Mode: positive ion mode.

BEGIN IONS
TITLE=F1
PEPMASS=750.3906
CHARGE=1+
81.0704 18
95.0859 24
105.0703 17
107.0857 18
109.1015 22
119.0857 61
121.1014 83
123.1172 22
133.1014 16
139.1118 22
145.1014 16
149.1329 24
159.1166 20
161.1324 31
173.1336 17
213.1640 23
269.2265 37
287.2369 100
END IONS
Likely formula C35H56O16 ([M+NH4]+, ion C35H60NO16+). Confidence 0.93. Elutes at 347 s.
Fragment ions: 287.2369 = C20H31O+ | 269.2265 = C20H29+ | 213.1640 = C16H21+ | 173.1336 = C13H17+ | 161.1324 = C12H17+ | 159.1166 = C12H15+ | 149.1329 = C11H17+ | 145.1014 = C11H13+ | 139.1118 = C9H15O+ | 133.1014 = C10H13+ | 123.1172 = C9H15+ | 121.1014 = C9H13+ | 119.0857 = C9H11+ | 109.1015 = C8H13+ | 107.0857 = C8H11+ | 105.0703 = C8H9+ | 95.0859 = C7H11+ | 81.0704 = C6H9+

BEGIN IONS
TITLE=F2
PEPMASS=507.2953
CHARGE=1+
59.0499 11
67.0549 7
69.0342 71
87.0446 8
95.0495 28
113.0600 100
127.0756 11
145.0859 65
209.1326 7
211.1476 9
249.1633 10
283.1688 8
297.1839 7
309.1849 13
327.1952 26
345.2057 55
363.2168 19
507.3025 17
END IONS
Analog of Periplocymarin (COC1CC(OC2CCC3(C)C4CCC5(C)C(C6=CC(=O)OC6)CCC5(O)C4CCC3(O)C2)OC(C)C1O); mass difference -28.0313, -C2H4. Ion C28H43O8+, neutral C28H42O8. The link is tentative. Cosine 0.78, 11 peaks. Elutes at 356 s.
Fragment ions: 363.2168 = C21H31O5+ | 345.2057 = C21H29O4+ | 327.1952 = C21H27O3+ | 145.0859 = C7H13O3+ | 113.0600 = C6H9O2+ | 95.0495 = C6H7O+ | 69.0342 = C4H5O+ | 67.0549 = C5H7+ | 59.0499 = C3H7O+

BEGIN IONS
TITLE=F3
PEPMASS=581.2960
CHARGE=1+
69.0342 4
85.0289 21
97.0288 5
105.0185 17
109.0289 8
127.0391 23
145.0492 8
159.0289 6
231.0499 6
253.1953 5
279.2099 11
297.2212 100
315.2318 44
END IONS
Ion formula C30H45O11+; adduct and structure open. Confidence 0.99. Elutes at 353 s.
Fragment ions: 315.2318 = C21H31O2+ | 297.2212 = C21H29O+ | 279.2099 = C21H27+ | 253.1953 = C19H25+ | 231.0499 = C9H11O7+ | 159.0289 = C6H7O5+ | 145.0492 = C6H9O4+ | 127.0391 = C6H7O3+ | 109.0289 = C6H5O2+ | 105.0185 = C3H5O4+ | 97.0288 = C5H5O2+ | 85.0289 = C4H5O2+ | 69.0342 = C4H5O+

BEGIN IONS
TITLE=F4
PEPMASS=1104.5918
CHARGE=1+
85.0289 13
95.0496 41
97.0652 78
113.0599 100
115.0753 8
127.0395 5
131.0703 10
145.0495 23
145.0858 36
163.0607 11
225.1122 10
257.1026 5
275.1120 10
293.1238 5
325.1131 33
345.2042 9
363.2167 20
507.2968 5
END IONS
Likely formula C54H86O22 ([M+NH4]+, ion C54H90NO22+). Confidence 0.97. Elutes at 363 s.
Fragment ions: 507.2968 = C28H43O8+ | 363.2167 = C21H31O5+ | 325.1131 = C12H21O10+ | 293.1238 = C12H21O8+ | 275.1120 = C12H19O7+ | 257.1026 = C12H17O6+ | 225.1122 = C12H17O4+ | 163.0607 = C6H11O5+ | 145.0858 = C7H13O3+ | 145.0495 = C6H9O4+ | 131.0703 = C6H11O3+ | 127.0395 = C6H7O3+ | 115.0753 = C6H11O2+ | 113.0599 = C6H9O2+ | 97.0652 = C6H9O+ | 95.0496 = C6H7O+ | 85.0289 = C4H5O2+

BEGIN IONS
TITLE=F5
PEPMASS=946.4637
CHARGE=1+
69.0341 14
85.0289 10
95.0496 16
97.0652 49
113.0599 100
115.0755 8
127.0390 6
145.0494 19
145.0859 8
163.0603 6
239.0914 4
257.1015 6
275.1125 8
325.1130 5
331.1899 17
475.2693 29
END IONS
Likely formula C45H68O20 ([M+NH4]+, ion C45H72NO20+). Confidence 0.99. Elutes at 358 s.
Fragment ions: 475.2693 = C27H39O7+ | 331.1899 = C20H27O4+ | 325.1130 = C12H21O10+ | 275.1125 = C12H19O7+ | 257.1015 = C12H17O6+ | 239.0914 = C12H15O5+ | 163.0603 = C6H11O5+ | 145.0859 = C7H13O3+ | 145.0494 = C6H9O4+ | 127.0390 = C6H7O3+ | 115.0755 = C6H11O2+ | 113.0599 = C6H9O2+ | 97.0652 = C6H9O+ | 95.0496 = C6H7O+ | 85.0289 = C4H5O2+ | 69.0341 = C4H5O+

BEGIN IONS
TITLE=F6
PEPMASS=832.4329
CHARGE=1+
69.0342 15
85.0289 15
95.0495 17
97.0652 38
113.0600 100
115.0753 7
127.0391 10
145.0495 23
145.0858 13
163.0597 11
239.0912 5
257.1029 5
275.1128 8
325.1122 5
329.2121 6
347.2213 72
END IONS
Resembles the [M+NH4]+ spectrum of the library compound (COC1CC(OC2CCC3(C)C(=CCC4C3CCC3(C)C(C5=CC(=O)OC5)CCC43O)C2)OC(C)C1OC1OC(COC2OC(CO)C(O)C(O)C2O)C(O)C(O)C1O, m/z 858.4482); the precursor differs by -C2H2. That gives C40H62O17 ([M+NH4]+). Suggests C2H2 fewer. The scaffold is a hypothesis. Elutes at 359 s.
Fragment ions: 347.2213 = C21H31O4+ | 329.2121 = C21H29O3+ | 325.1122 = C12H21O10+ | 275.1128 = C12H19O7+ | 257.1029 = C12H17O6+ | 239.0912 = C12H15O5+ | 163.0597 = C6H11O5+ | 145.0858 = C7H13O3+ | 145.0495 = C6H9O4+ | 127.0391 = C6H7O3+ | 113.0600 = C6H9O2+ | 97.0652 = C6H9O+ | 95.0495 = C6H7O+ | 85.0289 = C4H5O2+ | 69.0342 = C4H5O+

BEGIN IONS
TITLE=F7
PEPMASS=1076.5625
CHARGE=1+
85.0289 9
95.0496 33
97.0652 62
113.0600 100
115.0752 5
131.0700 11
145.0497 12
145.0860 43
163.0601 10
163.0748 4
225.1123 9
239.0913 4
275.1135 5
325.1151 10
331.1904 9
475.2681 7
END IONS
Likely formula C52H82O22 ([M+NH4]+, ion C52H86NO22+). Confidence 0.99. Elutes at 362 s.
Fragment ions: 475.2681 = C27H39O7+ | 331.1904 = C20H27O4+ | 275.1135 = C12H19O7+ | 239.0913 = C12H15O5+ | 225.1123 = C12H17O4+ | 163.0748 = C10H11O2+ | 163.0601 = C6H11O5+ | 145.0860 = C7H13O3+ | 145.0497 = C6H9O4+ | 131.0700 = C6H11O3+ | 115.0752 = C6H11O2+ | 113.0600 = C6H9O2+ | 97.0652 = C6H9O+ | 95.0496 = C6H7O+ | 85.0289 = C4H5O2+

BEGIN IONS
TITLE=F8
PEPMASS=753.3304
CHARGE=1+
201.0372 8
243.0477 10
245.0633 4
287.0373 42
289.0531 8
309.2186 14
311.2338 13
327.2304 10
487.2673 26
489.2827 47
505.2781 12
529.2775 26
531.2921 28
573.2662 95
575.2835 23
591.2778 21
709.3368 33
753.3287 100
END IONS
Likely formula C35H54O16 ([M+Na]+, ion C35H54NaO16+). Confidence 0.96. Elutes at 342 s.
Fragment ions: 753.3287 = precursor | 591.2778 = C29H44NaO11+ | 573.2662 = C29H42NaO10+ | 531.2921 = C28H44NaO8+ | 327.2304 = C20H32NaO2+ | 311.2338 = C20H32NaO+ | 309.2186 = C20H30NaO+ | 289.0531 = C9H14NaO9+ | 287.0373 = C9H12NaO9+ | 245.0633 = C8H14NaO7+ | 243.0477 = C8H12NaO7+ | 201.0372 = C6H10NaO6+

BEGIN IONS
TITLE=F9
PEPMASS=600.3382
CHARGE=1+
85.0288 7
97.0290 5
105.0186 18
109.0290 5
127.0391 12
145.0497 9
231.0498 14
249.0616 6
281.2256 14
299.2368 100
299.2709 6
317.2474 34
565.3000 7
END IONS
Ion formula C30H50NO11+; adduct and structure open. Another ion of the same compound would help confirm this. Confidence 0.95. Elutes at 364 s.
Fragment ions: 565.3000 = C30H45O10+ | 317.2474 = C21H33O2+ | 299.2368 = C21H31O+ | 281.2256 = C21H29+ | 249.0616 = C9H13O8+ | 231.0498 = C9H11O7+ | 145.0497 = C6H9O4+ | 127.0391 = C6H7O3+ | 109.0290 = C6H5O2+ | 105.0186 = C3H5O4+ | 97.0290 = C5H5O2+ | 85.0288 = C4H5O2+

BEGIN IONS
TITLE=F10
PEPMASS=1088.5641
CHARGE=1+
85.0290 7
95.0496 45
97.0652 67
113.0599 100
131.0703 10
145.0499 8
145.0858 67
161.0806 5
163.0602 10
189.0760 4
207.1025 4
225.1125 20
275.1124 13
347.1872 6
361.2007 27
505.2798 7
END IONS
Likely formula C53H82O22 ([M+NH4]+, ion C53H86NO22+). Confidence 0.99. Elutes at 353 s.
Fragment ions: 505.2798 = C28H41O8+ | 361.2007 = C21H29O5+ | 347.1872 = C20H27O5+ | 275.1124 = C12H19O7+ | 225.1125 = C12H17O4+ | 207.1025 = C12H15O3+ | 189.0760 = C8H13O5+ | 163.0602 = C6H11O5+ | 161.0806 = C7H13O4+ | 145.0858 = C7H13O3+ | 145.0499 = C6H9O4+ | 131.0703 = C6H11O3+ | 113.0599 = C6H9O2+ | 97.0652 = C6H9O+ | 95.0496 = C6H7O+ | 85.0290 = C4H5O2+
Possible structures for C53H82O22 [M+NH4]+ (probability): COC1CC(OC2CCC3(C)C(=CCC4C(=O)OC5COC6(C)OC=C(CCC43)C56)C2)OC(C)C1OC1CC(O)C(OC2CC(O)C(OC3CC(OC)C(OC4OC(CO)C(O)C(O)C4O)C(C)O3)C(C)O2)C(C)O1 (in silico), p=8% | COC1CC(OC2CC3=CCC4=C5OC6COC7(C)OCC5(CCC4C3(C)CC2O)C67)OC(C)C1OC1CC(O)C(OC2CC(O)C(OC3CC(OC)C(OC4OC(CO)C(O)C(O)C4O)C(C)O3)C(C)O2)C(C)O1 (in silico), p=5% | none of these, p=87%

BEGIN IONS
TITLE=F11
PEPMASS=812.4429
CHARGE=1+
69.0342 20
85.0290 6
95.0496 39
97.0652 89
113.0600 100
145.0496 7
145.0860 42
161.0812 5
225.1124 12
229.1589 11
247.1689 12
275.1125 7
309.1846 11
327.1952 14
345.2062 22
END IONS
Likely formula C41H62O15 ([M+NH4]+, ion C41H66NO15+). Confidence 0.99. Elutes at 357 s.
Fragment ions: 345.2062 = C21H29O4+ | 327.1952 = C21H27O3+ | 309.1846 = C21H25O2+ | 275.1125 = C12H19O7+ | 247.1689 = C16H23O2+ | 229.1589 = C16H21O+ | 225.1124 = C12H17O4+ | 161.0812 = C7H13O4+ | 145.0860 = C7H13O3+ | 145.0496 = C6H9O4+ | 113.0600 = C6H9O2+ | 97.0652 = C6H9O+ | 95.0496 = C6H7O+ | 85.0290 = C4H5O2+ | 69.0342 = C4H5O+

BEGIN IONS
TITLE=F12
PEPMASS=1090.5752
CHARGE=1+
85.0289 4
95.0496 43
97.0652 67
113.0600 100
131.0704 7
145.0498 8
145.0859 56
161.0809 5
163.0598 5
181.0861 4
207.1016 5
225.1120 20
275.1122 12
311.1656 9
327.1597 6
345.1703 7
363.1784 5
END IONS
Likely formula C53H84O22 ([M+NH4]+, ion C53H88NO22+). Class: Organooxygen compounds. Confidence 0.98. Elutes at 363 s.
Fragment ions: 345.1703 = C20H25O5+ | 327.1597 = C20H23O4+ | 311.1656 = C20H23O3+ | 275.1122 = C12H19O7+ | 225.1120 = C12H17O4+ | 207.1016 = C12H15O3+ | 181.0861 = C10H13O3+ | 163.0598 = C6H11O5+ | 161.0809 = C7H13O4+ | 145.0859 = C7H13O3+ | 145.0498 = C6H9O4+ | 131.0704 = C6H11O3+ | 113.0600 = C6H9O2+ | 97.0652 = C6H9O+ | 95.0496 = C6H7O+ | 85.0289 = C4H5O2+

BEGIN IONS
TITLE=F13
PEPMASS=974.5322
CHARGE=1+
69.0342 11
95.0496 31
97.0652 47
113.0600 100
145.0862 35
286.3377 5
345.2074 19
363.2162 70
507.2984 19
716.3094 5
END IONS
Likely formula C48H76O19 ([M+NH4]+, ion C48H80NO19+). Confidence 0.98. Elutes at 365 s.
Fragment ions: 363.2162 = C21H31O5+ | 345.2074 = C21H29O4+ | 145.0862 = C7H13O3+ | 113.0600 = C6H9O2+ | 97.0652 = C6H9O+ | 95.0496 = C6H7O+ | 69.0342 = C4H5O+

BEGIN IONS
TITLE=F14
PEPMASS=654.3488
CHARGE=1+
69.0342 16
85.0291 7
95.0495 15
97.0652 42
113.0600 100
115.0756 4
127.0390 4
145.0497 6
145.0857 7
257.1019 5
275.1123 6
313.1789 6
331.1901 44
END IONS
Level 3: related to the [M+NH4]+ ion of Boivinide c, COC1CC(OC2CCC3(C=O)C(CCC4C3CCC3(C)C(C5=CC(=O)OC5)CCC43O)C2)OC(C)C1OC1OC(CO)C(O)C(O)C1O, with -C3H6O (-58.0419 Da). Formula C33H48O12, [M+NH4]+. The formula is firmer than the structure. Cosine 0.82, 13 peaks. Elutes at 350 s.
Fragment ions: 331.1901 = C20H27O4+ | 313.1789 = C20H25O3+ | 275.1123 = C12H19O7+ | 257.1019 = C12H17O6+ | 145.0857 = C7H13O3+ | 113.0600 = C6H9O2+ | 97.0652 = C6H9O+ | 95.0495 = C6H7O+ | 85.0291 = C4H5O2+ | 69.0342 = C4H5O+

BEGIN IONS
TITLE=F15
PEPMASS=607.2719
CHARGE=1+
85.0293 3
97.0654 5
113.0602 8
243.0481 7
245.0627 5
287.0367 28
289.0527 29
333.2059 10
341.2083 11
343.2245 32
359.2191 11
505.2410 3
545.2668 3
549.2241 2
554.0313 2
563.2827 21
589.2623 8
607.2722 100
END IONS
Likely formula C29H44O12 ([M+Na]+, ion C29H44NaO12+). Confidence 0.95. Elutes at 341 s.
Fragment ions: 607.2722 = precursor | 589.2623 = C29H42NaO11+ | 563.2827 = C28H44NaO10+ | 505.2410 = C25H38NaO9+ | 359.2191 = C20H32NaO4+ | 343.2245 = C20H32NaO3+ | 341.2083 = C20H30NaO3+ | 333.2059 = C20H29O4+ | 289.0527 = C9H14NaO9+ | 287.0367 = C9H12NaO9+ | 245.0627 = C8H14NaO7+ | 243.0481 = C8H12NaO7+ | 113.0602 = C6H9O2+ | 97.0654 = C6H9O+ | 85.0293 = C4H5O2+

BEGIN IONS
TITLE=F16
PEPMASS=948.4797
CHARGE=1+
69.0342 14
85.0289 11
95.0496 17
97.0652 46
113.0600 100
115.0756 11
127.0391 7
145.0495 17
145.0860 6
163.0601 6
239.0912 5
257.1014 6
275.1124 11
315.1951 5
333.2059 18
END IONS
Likely formula C45H70O20 ([M+NH4]+, ion C45H74NO20+). Confidence 0.99. Elutes at 361 s.
Fragment ions: 333.2059 = C20H29O4+ | 315.1951 = C20H27O3+ | 275.1124 = C12H19O7+ | 257.1014 = C12H17O6+ | 239.0912 = C12H15O5+ | 163.0601 = C6H11O5+ | 145.0860 = C7H13O3+ | 145.0495 = C6H9O4+ | 127.0391 = C6H7O3+ | 115.0756 = C6H11O2+ | 113.0600 = C6H9O2+ | 97.0652 = C6H9O+ | 95.0496 = C6H7O+ | 85.0289 = C4H5O2+ | 69.0342 = C4H5O+

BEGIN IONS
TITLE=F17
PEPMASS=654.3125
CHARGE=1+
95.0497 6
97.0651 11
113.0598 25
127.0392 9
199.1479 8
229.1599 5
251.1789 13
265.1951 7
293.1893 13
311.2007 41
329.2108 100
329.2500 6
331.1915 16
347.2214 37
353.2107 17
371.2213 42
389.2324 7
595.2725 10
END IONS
Likely formula C32H44O13 ([M+NH4]+, ion C32H48NO13+). Class: Steroids and steroid derivatives. Confidence 0.93. Elutes at 345 s.
Fragment ions: 595.2725 = C30H43O12+ | 389.2324 = C23H33O5+ | 371.2213 = C23H31O4+ | 353.2107 = C23H29O3+ | 347.2214 = C21H31O4+ | 331.1915 = C20H27O4+ | 329.2108 = C21H29O3+ | 311.2007 = C21H27O2+ | 293.1893 = C21H25O+ | 265.1951 = C20H25+ | 251.1789 = C19H23+ | 229.1599 = C16H21O+ | 199.1479 = C15H19+ | 127.0392 = C6H7O3+ | 113.0598 = C6H9O2+ | 97.0651 = C6H9O+ | 95.0497 = C6H7O+

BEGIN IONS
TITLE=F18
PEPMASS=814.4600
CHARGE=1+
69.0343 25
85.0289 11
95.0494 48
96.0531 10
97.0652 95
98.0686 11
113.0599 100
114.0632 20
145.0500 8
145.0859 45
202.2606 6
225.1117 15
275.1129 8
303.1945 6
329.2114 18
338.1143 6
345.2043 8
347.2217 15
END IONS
Likely formula C41H64O15 ([M+NH4]+, ion C41H68NO15+). Confidence 0.96. Elutes at 357 s.
Fragment ions: 347.2217 = C21H31O4+ | 329.2114 = C21H29O3+ | 303.1945 = C19H27O3+ | 275.1129 = C12H19O7+ | 225.1117 = C12H17O4+ | 145.0859 = C7H13O3+ | 145.0500 = C6H9O4+ | 113.0599 = C6H9O2+ | 97.0652 = C6H9O+ | 95.0494 = C6H7O+ | 85.0289 = C4H5O2+ | 69.0343 = C4H5O+

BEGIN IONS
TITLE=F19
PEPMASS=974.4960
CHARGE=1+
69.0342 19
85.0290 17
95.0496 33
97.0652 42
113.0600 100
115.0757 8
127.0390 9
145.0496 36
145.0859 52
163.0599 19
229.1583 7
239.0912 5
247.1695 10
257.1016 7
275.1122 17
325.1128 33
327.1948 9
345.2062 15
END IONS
Likely formula C47H72O20 ([M+NH4]+, ion C47H76NO20+). Class: Organooxygen compounds. Confidence 1.00. Elutes at 346 s.
Fragment ions: 345.2062 = C21H29O4+ | 327.1948 = C21H27O3+ | 325.1128 = C12H21O10+ | 275.1122 = C12H19O7+ | 257.1016 = C12H17O6+ | 247.1695 = C16H23O2+ | 239.0912 = C12H15O5+ | 229.1583 = C16H21O+ | 163.0599 = C6H11O5+ | 145.0859 = C7H13O3+ | 145.0496 = C6H9O4+ | 127.0390 = C6H7O3+ | 115.0757 = C6H11O2+ | 113.0600 = C6H9O2+ | 97.0652 = C6H9O+ | 95.0496 = C6H7O+ | 85.0290 = C4H5O2+ | 69.0342 = C4H5O+

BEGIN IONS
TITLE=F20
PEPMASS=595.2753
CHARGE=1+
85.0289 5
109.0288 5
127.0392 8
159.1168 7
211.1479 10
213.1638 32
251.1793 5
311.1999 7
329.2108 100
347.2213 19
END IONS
Ion formula C30H43O12+; adduct and structure open. Confidence 0.94. Elutes at 348 s.
Fragment ions: 347.2213 = C21H31O4+ | 329.2108 = C21H29O3+ | 311.1999 = C21H27O2+ | 251.1793 = C19H23+ | 213.1638 = C16H21+ | 211.1479 = C16H19+ | 159.1168 = C12H15+ | 127.0392 = C6H7O3+ | 109.0288 = C6H5O2+ | 85.0289 = C4H5O2+

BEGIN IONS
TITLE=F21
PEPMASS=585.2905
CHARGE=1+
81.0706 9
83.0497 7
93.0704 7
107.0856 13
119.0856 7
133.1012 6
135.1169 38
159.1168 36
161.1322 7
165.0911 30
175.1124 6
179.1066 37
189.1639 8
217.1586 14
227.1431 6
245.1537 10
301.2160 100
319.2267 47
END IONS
Ion formula C29H45O12+; adduct and structure open. Confidence 0.99. Elutes at 355 s.
Fragment ions: 319.2267 = C20H31O3+ | 301.2160 = C20H29O2+ | 245.1537 = C16H21O2+ | 227.1431 = C16H19O+ | 217.1586 = C15H21O+ | 189.1639 = C14H21+ | 179.1066 = C11H15O2+ | 175.1124 = C12H15O+ | 165.0911 = C10H13O2+ | 161.1322 = C12H17+ | 159.1168 = C12H15+ | 135.1169 = C10H15+ | 133.1012 = C10H13+ | 119.0856 = C9H11+ | 107.0856 = C8H11+ | 93.0704 = C7H9+ | 83.0497 = C5H7O+ | 81.0706 = C6H9+

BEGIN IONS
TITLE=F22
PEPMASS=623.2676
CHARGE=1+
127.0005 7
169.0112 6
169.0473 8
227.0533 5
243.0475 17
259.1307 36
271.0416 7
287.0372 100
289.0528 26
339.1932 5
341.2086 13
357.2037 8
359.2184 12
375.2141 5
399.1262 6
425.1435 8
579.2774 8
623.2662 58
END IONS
Likely formula C29H44O13 ([M+Na]+, ion C29H44NaO13+). Confidence 0.96. Elutes at 348 s.
Fragment ions: 623.2662 = precursor | 579.2774 = C28H44NaO11+ | 399.1262 = C16H24NaO10+ | 375.2141 = C20H32NaO5+ | 359.2184 = C20H32NaO4+ | 357.2037 = C20H30NaO4+ | 341.2086 = C20H30NaO3+ | 339.1932 = C20H28NaO3+ | 289.0528 = C9H14NaO9+ | 287.0372 = C9H12NaO9+ | 271.0416 = C9H12NaO8+ | 259.1307 = C14H20NaO3+ | 243.0475 = C8H12NaO7+ | 227.0533 = C8H12NaO6+ | 169.0473 = C6H10NaO4+ | 169.0112 = C5H6NaO5+ | 127.0005 = C3H4NaO4+

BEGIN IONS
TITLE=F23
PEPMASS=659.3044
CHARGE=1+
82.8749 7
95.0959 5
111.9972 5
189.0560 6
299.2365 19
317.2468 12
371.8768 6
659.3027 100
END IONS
Likely formula C33H48O12 ([M+Na]+, ion C33H48NaO12+). Another ion of the same compound would help confirm this. Confidence 0.93. Elutes at 351 s.
Fragment ions: 659.3027 = precursor | 299.2365 = C21H31O+

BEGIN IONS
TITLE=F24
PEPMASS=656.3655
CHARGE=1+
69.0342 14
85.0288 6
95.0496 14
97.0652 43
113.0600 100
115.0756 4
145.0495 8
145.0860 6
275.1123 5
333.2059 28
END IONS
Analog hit: Boivinide c | COC1CC(OC2CCC3(C=O)C(CCC4C3CCC3(C)C(C5=CC(=O)OC5)CCC43O)C2)OC(C)C1OC1OC(CO)C(O)C(O)C1O | [M+NH4]+ | delta -56.0262 | -C3H4O. That gives C33H50O12 ([M+NH4]+). The scaffold is a hypothesis. Elutes at 353 s.
Fragment ions: 333.2059 = C20H29O4+ | 275.1123 = C12H19O7+ | 145.0860 = C7H13O3+ | 113.0600 = C6H9O2+ | 97.0652 = C6H9O+ | 95.0496 = C6H7O+ | 85.0288 = C4H5O2+ | 69.0342 = C4H5O+

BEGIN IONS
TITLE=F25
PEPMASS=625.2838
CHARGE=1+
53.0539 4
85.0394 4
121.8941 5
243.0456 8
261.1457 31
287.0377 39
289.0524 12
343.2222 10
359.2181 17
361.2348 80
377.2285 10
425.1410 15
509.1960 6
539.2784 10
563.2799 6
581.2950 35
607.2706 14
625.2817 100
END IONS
Likely formula C29H46O13 ([M+Na]+, ion C29H46NaO13+). Confidence 0.94. Elutes at 353 s.
Fragment ions: 625.2817 = precursor | 607.2706 = C29H44NaO12+ | 581.2950 = C28H46NaO11+ | 425.1410 = C18H26NaO10+ | 377.2285 = C20H34NaO5+ | 361.2348 = C20H34NaO4+ | 359.2181 = C20H32NaO4+ | 289.0524 = C9H14NaO9+ | 287.0377 = C9H12NaO9+ | 261.1457 = C14H22NaO3+

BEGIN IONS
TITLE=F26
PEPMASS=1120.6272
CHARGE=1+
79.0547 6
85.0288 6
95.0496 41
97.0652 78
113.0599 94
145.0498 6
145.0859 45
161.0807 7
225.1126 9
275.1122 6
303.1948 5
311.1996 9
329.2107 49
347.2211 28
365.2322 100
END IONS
Likely formula C55H90O22 ([M+NH4]+, ion C55H94NO22+). Confidence 0.97. Elutes at 354 s.
Fragment ions: 365.2322 = C21H33O5+ | 347.2211 = C21H31O4+ | 329.2107 = C21H29O3+ | 311.1996 = C21H27O2+ | 303.1948 = C19H27O3+ | 275.1122 = C12H19O7+ | 225.1126 = C12H17O4+ | 161.0807 = C7H13O4+ | 145.0859 = C7H13O3+ | 145.0498 = C6H9O4+ | 113.0599 = C6H9O2+ | 97.0652 = C6H9O+ | 95.0496 = C6H7O+ | 85.0288 = C4H5O2+ | 79.0547 = C6H7+
Possible structures for C55H90O22 [M+NH4]+ (probability): COC1CC(OC2CCC3(C)C(CCC45OC(C)C6CC(O)C(=O)C6(C)C(CC43)O5)C2)OC(C)C1OC1CC(OC)C(OC2CC(OC)C(OC3CC(OC)C(OC4OC(CO)C(O)C(O)C4O)C(C)O3)C(C)O2)C(C)O1 (in silico), p=8% | COC1CC(OOC2CCC3(C)C(CCC45OC(C)C6CCC(=O)C6(C)C(CC43)O5)C2)OC(C)C1OC1CC(OC)C(OC2CC(OC)C(OC3CC(OC)C(OC4OC(CO)C(O)C(O)C4O)C(C)O3)C(C)O2)C(C)O1, p=5% | none of these, p=87%

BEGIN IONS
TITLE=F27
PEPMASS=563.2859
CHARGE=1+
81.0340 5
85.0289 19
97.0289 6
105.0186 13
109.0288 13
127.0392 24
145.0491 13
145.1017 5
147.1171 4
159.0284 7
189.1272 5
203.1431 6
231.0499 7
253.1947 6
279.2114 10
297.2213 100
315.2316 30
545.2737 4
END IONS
Ion formula C30H43O10+; adduct and structure open. Confidence 0.94. Elutes at 354 s.
Fragment ions: 545.2737 = C30H41O9+ | 315.2316 = C21H31O2+ | 297.2213 = C21H29O+ | 279.2114 = C21H27+ | 253.1947 = C19H25+ | 231.0499 = C9H11O7+ | 203.1431 = C14H19O+ | 189.1272 = C13H17O+ | 159.0284 = C6H7O5+ | 147.1171 = C11H15+ | 145.1017 = C11H13+ | 145.0491 = C6H9O4+ | 127.0392 = C6H7O3+ | 109.0288 = C6H5O2+ | 105.0186 = C3H5O4+ | 97.0289 = C5H5O2+ | 85.0289 = C4H5O2+ | 81.0340 = C5H5O+

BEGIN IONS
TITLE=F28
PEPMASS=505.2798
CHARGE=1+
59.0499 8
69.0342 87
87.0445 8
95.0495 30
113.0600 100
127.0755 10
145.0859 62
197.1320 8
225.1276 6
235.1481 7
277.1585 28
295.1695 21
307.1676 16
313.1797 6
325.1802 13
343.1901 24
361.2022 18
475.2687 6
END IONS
Level 3: related to the [M+H]+ ion of Periplocymarin, COC1CC(OC2CCC3(C)C4CCC5(C)C(C6=CC(=O)OC6)CCC5(O)C4CCC3(O)C2)OC(C)C1O, with -C2H6 (-30.0470 Da). Likely C28H40O8, observed as [M+H]+. The link is tentative. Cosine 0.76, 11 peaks. Elutes at 353 s.
Fragment ions: 361.2022 = C21H29O5+ | 343.1901 = C21H27O4+ | 325.1802 = C21H25O3+ | 145.0859 = C7H13O3+ | 113.0600 = C6H9O2+ | 95.0495 = C6H7O+ | 69.0342 = C4H5O+ | 59.0499 = C3H7O+

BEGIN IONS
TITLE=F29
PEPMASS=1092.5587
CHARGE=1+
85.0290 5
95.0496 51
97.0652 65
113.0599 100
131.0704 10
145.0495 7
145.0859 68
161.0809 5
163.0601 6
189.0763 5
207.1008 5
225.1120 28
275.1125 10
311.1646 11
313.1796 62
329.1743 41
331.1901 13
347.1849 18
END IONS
Likely formula C52H82O23 ([M+NH4]+, ion C52H86NO23+). Confidence 0.99. Elutes at 360 s.
Fragment ions: 347.1849 = C20H27O5+ | 331.1901 = C20H27O4+ | 329.1743 = C20H25O4+ | 313.1796 = C20H25O3+ | 311.1646 = C20H23O3+ | 275.1125 = C12H19O7+ | 225.1120 = C12H17O4+ | 207.1008 = C12H15O3+ | 189.0763 = C8H13O5+ | 163.0601 = C6H11O5+ | 161.0809 = C7H13O4+ | 145.0859 = C7H13O3+ | 145.0495 = C6H9O4+ | 131.0704 = C6H11O3+ | 113.0599 = C6H9O2+ | 97.0652 = C6H9O+ | 95.0496 = C6H7O+ | 85.0290 = C4H5O2+

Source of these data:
Organism: Pachypodium succulentum
Mass spectrometer: Orbitrap Fusion
Sample: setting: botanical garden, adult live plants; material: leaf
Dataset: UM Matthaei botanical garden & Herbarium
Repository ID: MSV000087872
